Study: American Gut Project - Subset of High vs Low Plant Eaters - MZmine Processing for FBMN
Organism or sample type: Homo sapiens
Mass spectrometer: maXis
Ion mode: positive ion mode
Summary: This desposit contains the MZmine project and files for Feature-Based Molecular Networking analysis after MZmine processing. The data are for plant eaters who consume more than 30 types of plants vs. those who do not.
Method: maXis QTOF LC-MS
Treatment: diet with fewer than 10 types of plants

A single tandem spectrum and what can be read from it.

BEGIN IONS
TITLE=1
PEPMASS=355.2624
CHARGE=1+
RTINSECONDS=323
91.0551 15
93.0698 30 C7H9+
105.0694 16 C8H9+
107.0884 19
119.0835 21
145.1001 28 C11H13+
147.1152 18
175.1487 19 C13H19+ loss of C11H16O2
201.1605 22
215.1797 44 C16H23+ loss of C8H12O2
309.2562 66 C23H33+ loss of CH2O2
310.2603 21
337.2505 27 C24H33O+ loss of H2O
355.2645 100 C24H35O2+ (precursor)
END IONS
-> Ion formula C24H35O2+; adduct and structure open.
